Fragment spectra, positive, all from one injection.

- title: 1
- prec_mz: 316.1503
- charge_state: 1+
70.0659: 1.000 C4H8N+, 141.1026: 0.416 C7H13N2O+
114.0555: 0.310 C5H8NO2+, 169.0976: 0.309 C8H13N2O2+
316.1459: 0.264, 162.0918: 0.195 C10H12NO+
219.0983: 0.183 C8H15N2O5+ loss of C5H7NO, 142.0503: 0.158 C6H8NO3+
298.0827: 0.141, 187.0720: 0.136 C7H11N2O4+
299.1251: 0.113 C13H19N2O6+ loss of NH3, 84.0451: 0.093 C4H6NO+
157.0082: 0.078, 130.0503: 0.065 C5H8NO3+
148.0610: 0.055 C5H10NO4+, 298.1321: 0.054
223.1084: 0.052 C11H15N2O3+ loss of C2H7NO3, 170.0453: 0.046 C7H8NO4+
76.0402: 0.041 C2H6NO2+, 142.0870: 0.040 C7H12NO2+
188.0561: 0.038, 175.0193: 0.034
84.0815: 0.033, 81.0341: 0.029
97.0293: 0.029, 147.0764: 0.027
111.0446: 0.025, 201.0879: 0.021
102.0555: 0.020, 184.0981: 0.020
198.0353: 0.019, 109.0291: 0.018
281.1152: 0.018, 244.0411: 0.018
271.1315: 0.018, 202.0838: 0.017
Interpretation: Ion formula C13H22N3O6+; adduct and structure open. Estimated probability 1.00. RT 2.7 min.

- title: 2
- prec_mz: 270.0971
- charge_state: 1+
270.0985: 1.000 C12H16NO6+ precursor, 252.0869: 0.299 C12H14NO5+ loss of H2O
85.0292: 0.240 C4H5O2+, 124.0399: 0.188 C6H6NO2+
145.0500: 0.175 C6H9O4+, 126.0556: 0.139 C6H8NO2+
70.0660: 0.112 C4H8N+, 97.0291: 0.103 C5H5O2+
108.0450: 0.102 C6H6NO+, 204.0663: 0.101 C11H10NO3+ loss of CH6O3
111.0447: 0.099 C6H7O2+, 127.0395: 0.097 C6H7O3+
84.0452: 0.065 C4H6NO+, 224.0035: 0.064
130.0504: 0.060 C5H8NO3+, 208.0971: 0.044 C11H14NO3+ loss of CH2O3
201.9807: 0.044, 234.0762: 0.044
224.0904: 0.038, 207.0791: 0.035
81.0344: 0.034 C5H5O+, 253.1154: 0.033
140.0348: 0.033 C6H6NO3+, 225.0884: 0.032
174.0769: 0.032 C7H12NO4+ loss of C5H4O2, 91.0396: 0.031 C3H7O3+
224.0517: 0.029, 163.0613: 0.028 C6H11O5+
168.0660: 0.025 C8H10NO3+, 180.0662: 0.024 C9H10NO3+ loss of C3H6O3
180.1225: 0.024, 69.0341: 0.023 C4H5O+
83.0502: 0.021 C5H7O+, 155.0112: 0.021
191.1190: 0.021, 252.1237: 0.020
Interpretation: Ion formula C12H16NO6+; adduct and structure open. Estimated probability 1.00. RT 2.8 min.

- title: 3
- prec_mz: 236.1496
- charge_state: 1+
218.1395: 1.000 C10H20NO4+ loss of H2O, 86.0972: 0.090 C5H12N+
123.0447: 0.084 C7H7O2+, 200.1284: 0.050 C10H18NO3+ loss of 2 H2O
236.1506: 0.043 C10H22NO5+ precursor, 190.0717: 0.043
219.1423: 0.040, 144.0663: 0.030
96.0454: 0.020, 70.0661: 0.019
190.0879: 0.019, 200.0928: 0.017
81.0344: 0.017, 174.1030: 0.015
74.0607: 0.014, 110.0717: 0.014
72.0815: 0.014, 218.0857: 0.013
97.0289: 0.013, 95.0608: 0.013
84.0450: 0.012, 130.0504: 0.012
208.0973: 0.011, 136.0761: 0.011
192.1137: 0.011, 190.1082: 0.011
177.0339: 0.010
Interpretation: Ion C10H22NO5+, likely [M+H]+ of C10H21NO5; structure open. Estimated probability 0.96. RT 2.7 min.

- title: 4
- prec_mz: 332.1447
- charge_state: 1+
170.0817: 1.000 C8H12NO3+, 152.0711: 0.461 C8H10NO2+
314.1237: 0.405, 245.1141: 0.299 C10H17N2O5+ loss of C3H5NO2
70.0660: 0.258 C4H8N+, 157.0977: 0.218 C7H13N2O2+
286.0926: 0.186 C12H16NO7+ loss of CH6N2, 296.1147: 0.120
185.0926: 0.118 C8H13N2O3+, 182.0822: 0.102 C9H12NO3+
97.0291: 0.097 C5H5O2+, 81.0341: 0.087 C5H5O+
128.0714: 0.083 C6H10NO2+, 130.0503: 0.077 C5H8NO3+
315.1212: 0.066 C13H19N2O7+ loss of NH3, 268.0807: 0.061
254.1028: 0.061 C12H16NO5+ loss of CH6N2O2, 200.0908: 0.054
84.0453: 0.049 C4H6NO+, 286.1325: 0.048
168.0654: 0.047 C8H10NO3+, 84.0816: 0.046 C5H10N+
226.0697: 0.041, 111.0440: 0.038
138.0547: 0.037, 102.0549: 0.036
272.1105: 0.033, 255.0954: 0.033
126.0544: 0.032, 148.0597: 0.032
134.0596: 0.030, 130.0859: 0.030
142.0496: 0.029, 60.0449: 0.029
150.0546: 0.028, 85.0286: 0.027
Interpretation: Ion C13H22N3O7+, likely [M+H]+ of C13H21N3O7; structure open. Estimated probability 0.96. RT 2.7 min.

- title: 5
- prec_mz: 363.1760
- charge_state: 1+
297.1458: 1.000 C14H21N2O5+ loss of CH6O3, 72.0816: 0.894 C4H10N+
216.1239: 0.628 C10H18NO4+, 345.1665: 0.479 C15H25N2O7+ loss of H2O
150.0920: 0.293 C9H12NO+, 327.1563: 0.274 C15H23N2O6+ loss of 2 H2O
345.1290: 0.253, 363.1744: 0.252 C15H27N2O8+ precursor
198.1126: 0.249 C10H16NO3+, 346.1516: 0.229 C15H24NO8+ loss of NH3
182.1184: 0.226 C10H16NO2+, 198.0773: 0.208 C9H12NO4+
207.0772: 0.208, 267.0993: 0.190 C12H15N2O5+ loss of C3H12O3
219.1346: 0.178 C9H19N2O4+, 285.1086: 0.161 C12H17N2O6+ loss of C3H10O2
225.0881: 0.159, 279.1350: 0.151 C14H19N2O4+ loss of CH8O4
70.0660: 0.148 C4H8N+, 165.0667: 0.146 C8H9N2O2+
327.1181: 0.130, 180.1026: 0.127 C10H14NO2+
246.0986: 0.122 C10H16NO6+, 244.0832: 0.119 C10H14NO6+
309.1450: 0.115 C15H21N2O5+ loss of 3 H2O, 328.1397: 0.114 C15H22NO7+ loss of H2O + NH3
202.0718: 0.112 C8H12NO5+, 303.1199: 0.109 C12H19N2O7+ loss of C3H8O
130.0507: 0.103 C5H8NO3+, 97.0293: 0.098 C5H5O2+
243.0971: 0.097, 249.0875: 0.094 C12H13N2O4+
232.1196: 0.094 C10H18NO5+, 120.0658: 0.090 C4H10NO3+
85.0291: 0.089 C4H5O2+, 81.0341: 0.089 C5H5O+
Interpretation: Best ion formula, uncertain: C15H27N2O8+. Another ion of the same compound would help confirm this. Estimated probability 0.75. RT 2.7 min.

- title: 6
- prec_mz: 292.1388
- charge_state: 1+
130.0504: 1.000 C5H8NO3+, 274.1286: 0.375
100.0400: 0.342 C4H6NO2+, 238.0718: 0.298
172.0611: 0.265 C7H10NO4+, 97.0291: 0.239 C5H5O2+
256.1189: 0.198 C12H18NO5+ loss of 2 H2O, 84.0452: 0.160 C4H6NO+
130.0867: 0.136 C6H12NO2+, 256.0828: 0.124
126.0556: 0.108 C6H8NO2+, 226.0719: 0.097 C10H12NO5+ loss of C2H10O2
131.0903: 0.086, 85.0292: 0.086 C4H5O2+
70.0660: 0.084 C4H8N+, 142.0504: 0.081 C6H8NO3+
148.0761: 0.080 C9H10NO+, 127.0396: 0.077 C6H7O3+
196.0607: 0.068 C9H10NO4+ loss of C3H12O3, 142.0865: 0.066 C7H12NO2+
192.0658: 0.061 C10H10NO3+, 247.1199: 0.061
246.1347: 0.055 C11H20NO5+ loss of CH2O2, 274.0935: 0.055
202.0715: 0.055 C8H12NO5+ loss of C4H10O2, 246.0986: 0.052 C10H16NO6+ loss of C2H6O
109.0291: 0.047 C6H5O2+, 208.0974: 0.043 C11H14NO3+ loss of CH8O4
166.0868: 0.042 C9H12NO2+, 148.0609: 0.040 C5H10NO4+
228.0875: 0.040, 164.0704: 0.036
214.0701: 0.036, 81.0344: 0.036
112.0877: 0.035, 210.0767: 0.033
Interpretation: Ion formula C12H22NO7+; adduct and structure open. Estimated probability 0.97. RT 2.8 min.

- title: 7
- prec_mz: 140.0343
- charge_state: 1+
140.0347: 1.000 C6H6NO3+ precursor, 112.0400: 0.320 C5H6NO2+ loss of CO
122.0242: 0.302 C6H4NO2+ loss of H2O, 122.0606: 0.142
94.0295: 0.036 C5H4NO+ loss of CH2O2, 94.0659: 0.029
98.9756: 0.010, 70.0659: 0.009
112.0760: 0.008, 123.0274: 0.008
Interpretation: Ion C6H6NO3+, likely [M+H]+ of C6H5NO3; structure open. Estimated probability 0.97. RT 2.7 min.
Possible structures for C6H5NO3 [M+H]+ (probability): 2-oxo-1H-pyridine-3-carboxylic acid, O=C(O)c1ccc[nH]c1=O: 12%; 5-hydroxy-6-oxo-1H-pyridine-2-carbaldehyde, O=Cc1ccc(O)c(=O)[nH]1: 4%; other: 84%

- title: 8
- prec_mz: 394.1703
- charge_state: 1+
262.1292: 1.000 C11H20NO6+, 244.1188: 0.454 C11H18NO5+
216.1239: 0.326 C10H18NO4+, 394.1681: 0.242 C16H28NO10+ precursor
376.1631: 0.214 C16H26NO9+ loss of H2O, 73.0293: 0.191 C3H5O2+
118.0868: 0.186 C5H12NO2+, 72.0816: 0.157 C4H10N+
311.1250: 0.157, 130.0868: 0.145 C6H12NO2+
196.0976: 0.127 C10H14NO3+, 358.1519: 0.119 C16H24NO8+ loss of 2 H2O
130.0505: 0.113 C5H8NO3+, 234.1347: 0.107 C10H20NO5+
57.0344: 0.072 C3H5O+, 330.1566: 0.067 C15H24NO7+ loss of CH2O2 + H2O
115.0396: 0.065 C5H7O3+, 97.0291: 0.063 C5H5O2+
198.1125: 0.059 C10H16NO3+, 85.0293: 0.047 C4H5O2+
150.0921: 0.043 C9H12NO+, 232.1191: 0.043 C10H18NO5+
127.0399: 0.042 C6H7O3+, 348.1673: 0.040
274.0941: 0.034, 69.0345: 0.034
146.0818: 0.031, 359.1452: 0.030
156.0773: 0.029, 211.0716: 0.028
89.0425: 0.028, 110.0721: 0.027
245.1180: 0.027, 310.1400: 0.027
84.0814: 0.027, 214.1083: 0.027
Interpretation: Ion formula C16H28NO10+; adduct and structure open. Estimated probability 1.00. RT 2.8 min.

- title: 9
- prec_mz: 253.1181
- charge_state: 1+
253.1192: 1.000 C12H17N2O4+ precursor, 197.0563: 0.990 C8H9N2O4+ loss of C4H8
158.0817: 0.365 C7H12NO3+ loss of C5H5NO, 116.0712: 0.144 C5H10NO2+
179.0461: 0.126 C8H7N2O3+ loss of C4H10O, 112.0762: 0.107 C6H10NO+
96.0451: 0.097 C5H6NO+, 70.0660: 0.091 C4H8N+
85.0292: 0.082 C4H5O2+, 236.0911: 0.074
144.0663: 0.068 C6H10NO3+, 84.0814: 0.061 C5H10N+
130.0869: 0.057 C6H12NO2+, 81.0342: 0.056 C5H5O+
235.1089: 0.050 C12H15N2O3+ loss of H2O, 130.0502: 0.048 C5H8NO3+
97.0291: 0.043 C5H5O2+, 219.0872: 0.042
133.0769: 0.041 C8H9N2+, 84.0449: 0.041 C4H6NO+
155.0110: 0.039, 156.0771: 0.038
236.1292: 0.038, 88.0768: 0.038
208.0701: 0.037, 124.0764: 0.037
71.0502: 0.036, 86.0973: 0.036
184.0463: 0.034, 69.0343: 0.034
235.0749: 0.032, 123.0446: 0.032
121.0288: 0.031, 124.0398: 0.030
190.0867: 0.030, 110.0720: 0.030
Interpretation: Ion formula C12H17N2O4+; adduct and structure open. May be an in-source fragment. Estimated probability 0.98. RT 2.8 min.

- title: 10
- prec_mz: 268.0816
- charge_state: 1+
222.0771: 1.000 C11H12NO4+ loss of CH2O2, 268.0829: 0.250 C12H14NO6+ precursor
70.0660: 0.139 C4H8N+, 208.0612: 0.089 C10H10NO4+ loss of C2H4O2
176.0713: 0.065 C10H10NO2+ loss of C2H4O4, 250.1086: 0.043
163.0633: 0.040, 139.0870: 0.034
223.0802: 0.032, 130.0504: 0.026
250.0735: 0.025, 194.0802: 0.022
84.0452: 0.018, 97.0293: 0.017
204.0656: 0.016, 84.0818: 0.016
179.1194: 0.016, 136.0624: 0.014
238.0720: 0.013, 124.0400: 0.013
162.0920: 0.012, 186.0077: 0.012
204.1028: 0.011
Interpretation: Ion formula C12H14NO6+; adduct and structure open. Estimated probability 1.00. RT 2.8 min.

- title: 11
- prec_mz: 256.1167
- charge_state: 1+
97.0291: 1.000 C5H5O2+, 142.0503: 0.172 C6H8NO3+
130.0504: 0.130 C5H8NO3+, 238.0717: 0.093
127.0395: 0.071 C6H7O3+, 114.0556: 0.068 C5H8NO2+
192.0660: 0.067 C10H10NO3+ loss of C2H8O2, 226.0717: 0.059 C10H12NO5+ loss of C2H6
84.0452: 0.046 C4H6NO+, 180.0662: 0.037
109.0291: 0.030, 210.0766: 0.020
164.0709: 0.016, 81.0343: 0.015
98.0324: 0.013, 154.0504: 0.012
Interpretation: Ion formula C12H18NO5+; adduct and structure open. Estimated probability 0.98. RT 2.8 min.

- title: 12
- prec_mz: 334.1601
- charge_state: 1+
130.0504: 1.000 C5H8NO3+, 201.1240: 0.248 C9H17N2O3+
72.0816: 0.233 C4H10N+, 84.0451: 0.207 C4H6NO+
316.1396: 0.178, 181.1342: 0.148 C10H17N2O+
288.1096: 0.145 C12H18NO7+ loss of CH6N2, 81.0344: 0.123 C5H5O+
166.0536: 0.120 C11H6N2+•, 97.0291: 0.120 C5H5O2+
70.0659: 0.116 C4H8N+, 183.1137: 0.108 C9H15N2O2+
102.0556: 0.102 C4H8NO2+, 127.0398: 0.091 C6H7O3+
217.0829: 0.090 C8H13N2O5+, 172.0607: 0.080 C7H10NO4+
240.0872: 0.080 C11H14NO5+ loss of C2H10N2O2, 106.0505: 0.071 C3H8NO3+
141.1025: 0.068 C7H13N2O+, 146.0813: 0.068 C6H12NO3+
192.0657: 0.065 C10H10NO3+, 85.0291: 0.065 C4H5O2+
142.0512: 0.062 C6H8NO3+, 168.0655: 0.059 C8H10NO3+
238.0710: 0.057, 214.0717: 0.052 C9H12NO5+
109.0287: 0.052 C6H5O2+, 286.0941: 0.052
190.0711: 0.051 C7H12NO5+, 144.0656: 0.049 C6H10NO3+
169.0971: 0.047 C8H13N2O2+, 237.0910: 0.047
84.0813: 0.045 C5H10N+, 270.1062: 0.043
316.1027: 0.042, 202.1068: 0.041
Interpretation: Ion C13H24N3O7+, likely [M+H]+ of C13H23N3O7; structure open. Estimated probability 0.98. RT 2.8 min.

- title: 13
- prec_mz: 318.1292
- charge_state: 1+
272.1250: 1.000 C11H18N3O5+ loss of CH2O2, 182.0931: 0.453 C8H12N3O2+
228.0987: 0.319 C9H14N3O4+ loss of C3H6O3, 318.1251: 0.296
254.1145: 0.195 C11H16N3O4+ loss of CH2O2 + H2O, 186.0764: 0.143 C8H12NO4+
70.0659: 0.137 C4H8N+, 301.1417: 0.065
224.1043: 0.060 C10H14N3O3+ loss of C2H6O4, 300.1458: 0.058
144.1024: 0.056 C7H14NO2+, 205.1192: 0.056 C8H17N2O4+
270.1093: 0.054 C11H16N3O5+ loss of CH4O2, 236.1041: 0.050 C11H14N3O3+ loss of CH6O4
168.0658: 0.050 C8H10NO3+, 73.0292: 0.045 C3H5O2+
142.0506: 0.044 C6H8NO3+, 300.1139: 0.038
273.1297: 0.036, 126.0919: 0.035
116.0713: 0.033, 97.0292: 0.033
150.0555: 0.033, 130.0507: 0.032
204.0990: 0.029, 226.0717: 0.028
130.0868: 0.027, 143.0536: 0.026
273.0682: 0.025, 156.0785: 0.023
174.0767: 0.021, 229.0298: 0.021
156.0647: 0.020, 301.1038: 0.019
86.0972: 0.019, 164.0841: 0.019
Interpretation: Ion formula C12H20N3O7+; adduct and structure open. Estimated probability 1.00. RT 2.7 min.

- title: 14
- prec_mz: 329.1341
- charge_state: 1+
329.1358: 1.000 C14H21N2O7+ precursor, 198.0889: 0.348 C10H14O4+•
311.1275: 0.295, 168.0658: 0.185 C8H10NO3+
156.0775: 0.176, 126.0557: 0.174 C6H8NO2+
147.1134: 0.116 C6H15N2O2+, 70.0661: 0.110 C4H8N+
129.1027: 0.108 C6H13N2O+, 312.1100: 0.105 C14H18NO7+ loss of NH3
84.0815: 0.103 C5H10N+, 97.0292: 0.096 C5H5O2+
130.0869: 0.095 C6H12NO2+, 110.0721: 0.086
128.0712: 0.085 C6H10NO2+, 183.0775: 0.083 C8H11N2O3+
293.1193: 0.079, 227.1393: 0.075 C11H19N2O3+
265.1189: 0.070 C13H17N2O4+ loss of CH2O2 + H2O, 283.1308: 0.065 C13H19N2O5+ loss of CH2O2
108.0446: 0.060 C6H6NO+, 110.0605: 0.059 C6H8NO+
81.0342: 0.059 C5H5O+, 283.0928: 0.058 C12H15N2O6+ loss of C2H6O
138.0549: 0.055 C7H8NO2+, 155.0817: 0.052 C7H11N2O2+
281.1133: 0.051, 150.0552: 0.049 C8H8NO2+
182.0814: 0.048 C9H12NO3+, 284.1613: 0.047
136.0755: 0.044 C8H10NO+, 85.0289: 0.043 C4H5O2+
109.0287: 0.043 C6H5O2+, 116.0710: 0.042 C5H10NO2+
182.0454: 0.040 C8H8NO4+, 84.0450: 0.040 C4H6NO+
Interpretation: Ion formula C14H21N2O7+; adduct and structure open. Estimated probability 0.97. RT 2.7 min.

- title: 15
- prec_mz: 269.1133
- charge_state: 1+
269.1153: 1.000 C12H17N2O5+ precursor, 179.1185: 0.897 C10H15N2O+ loss of C2H2O4
223.0804: 0.765, 252.0868: 0.595 C12H14NO5+ loss of NH3
85.0292: 0.514 C4H5O2+, 145.0501: 0.368 C6H9O4+
126.0555: 0.364 C6H8NO2+, 124.0399: 0.357 C6H6NO2+
97.0291: 0.353 C5H5O2+, 127.0394: 0.245 C6H7O3+
70.0659: 0.235 C4H8N+, 108.0450: 0.213 C6H6NO+
251.1034: 0.209 C12H15N2O4+ loss of H2O, 204.0660: 0.204 C11H10NO3+ loss of CH7NO2
111.0446: 0.166 C6H7O2+, 183.1134: 0.161 C9H15N2O2+ loss of C3H2O3
222.0767: 0.161 C11H12NO4+ loss of CH5NO, 140.0345: 0.143 C6H6NO3+
84.0450: 0.139 C4H6NO+, 208.0974: 0.139 C11H14NO3+ loss of CH3NO2
178.1105: 0.138 C10H14N2O+•, 224.0039: 0.117
169.0364: 0.115, 224.0919: 0.115 C11H14NO4+ loss of CH3NO
87.0450: 0.113 C4H7O2+, 234.0767: 0.110 C12H12NO4+ loss of H2O + NH3
130.0502: 0.107 C5H8NO3+, 81.0344: 0.104 C5H5O+
207.0772: 0.097 C10H11N2O3+ loss of C2H6O2, 156.0772: 0.095
251.0672: 0.088, 152.0818: 0.085
136.0757: 0.080 C8H10NO+, 238.0713: 0.077 C11H12NO5+ loss of CH5N
109.0287: 0.074 C6H5O2+, 84.0812: 0.074 C5H10N+
Interpretation: Ion formula C12H17N2O5+; adduct and structure open. Estimated probability 0.99. RT 2.7 min.

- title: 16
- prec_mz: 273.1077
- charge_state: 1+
130.0499: 1.000 C5H8NO3+, 97.0288: 0.689 C5H5O2+
238.0709: 0.600, 142.0499: 0.241 C6H8NO3+
192.0655: 0.198 C10H10NO3+ loss of CH7NO3, 226.0711: 0.177 C10H12NO5+ loss of CH5NO
256.0815: 0.167, 109.0288: 0.084 C6H5O2+
84.0450: 0.074 C4H6NO+, 127.0392: 0.072 C6H7O3+
114.0553: 0.061 C5H8NO2+, 164.0707: 0.057 C9H10NO2+
154.0500: 0.048 C7H8NO3+, 210.0763: 0.044 C10H12NO4+ loss of CH5NO2
180.0656: 0.024, 81.0341: 0.016
184.0607: 0.012, 172.0604: 0.010
55.0186: 0.010
Interpretation: Ion formula C11H17N2O6+; adduct and structure open. Likely class: Carboxylic acids and derivatives. Estimated probability 1.00. RT 2.8 min.

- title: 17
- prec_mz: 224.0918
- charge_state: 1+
224.0925: 1.000 C11H14NO4+ precursor, 178.0868: 0.979 C10H12NO2+ loss of CH2O2
180.1025: 0.215 C10H14NO2+ loss of CO2, 161.0602: 0.125 C10H9O2+ loss of CH5NO2
152.0710: 0.054 C8H10NO2+ loss of C3H4O2, 181.0502: 0.047 C9H9O4+ loss of C2H5N
207.0658: 0.031, 139.0392: 0.023
163.0758: 0.021, 160.0761: 0.019
145.0653: 0.017, 135.0444: 0.016
151.0762: 0.014, 196.0978: 0.013
179.0910: 0.012, 56.0214: 0.011
206.0817: 0.010
Interpretation: Ion formula C11H14NO4+; adduct and structure open. Estimated probability 1.00. RT 2.7 min.

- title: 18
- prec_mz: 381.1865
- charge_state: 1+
297.1457: 1.000 C14H21N2O5+ loss of CH8O4, 345.1667: 0.309 C15H25N2O7+ loss of 2 H2O
72.0816: 0.243 C4H10N+, 216.1239: 0.202 C10H18NO4+
327.1564: 0.195 C15H23N2O6+ loss of 3 H2O, 150.0919: 0.123 C9H12NO+
130.0505: 0.114 C5H8NO3+, 198.0769: 0.099 C9H12NO4+
219.1347: 0.096 C9H19N2O4+, 182.1183: 0.074 C10H16NO2+
279.1344: 0.065 C14H19N2O4+, 363.1783: 0.060 C15H27N2O8+ loss of H2O
198.1122: 0.054, 224.0043: 0.051 C5H6NO9+
309.1457: 0.049 C15H21N2O5+ loss of H8O4, 231.1348: 0.041 C10H19N2O4+
180.1027: 0.039, 246.0978: 0.039
196.0975: 0.038, 299.1614: 0.036
120.0661: 0.035, 234.1342: 0.030
201.1244: 0.028, 298.1484: 0.025
203.1157: 0.024, 251.1405: 0.022
364.1609: 0.021, 127.0393: 0.021
84.0451: 0.020, 85.0292: 0.020
228.0872: 0.019, 293.0255: 0.017
164.1075: 0.017, 229.1185: 0.016
264.1080: 0.015, 145.0500: 0.015
Interpretation: Ion C15H29N2O9+, likely [M+H]+ of C15H28N2O9; structure open. Estimated probability 0.94. RT 2.8 min.

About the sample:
Source given for the study: cereal vinegar sediment (food)
Acquired on: Q Exactive HF-X
Method: positive mode, HSS T3, Q Exactive HF-X
Material: cereal vinegar sediment
Extract: 80% methanol
Title: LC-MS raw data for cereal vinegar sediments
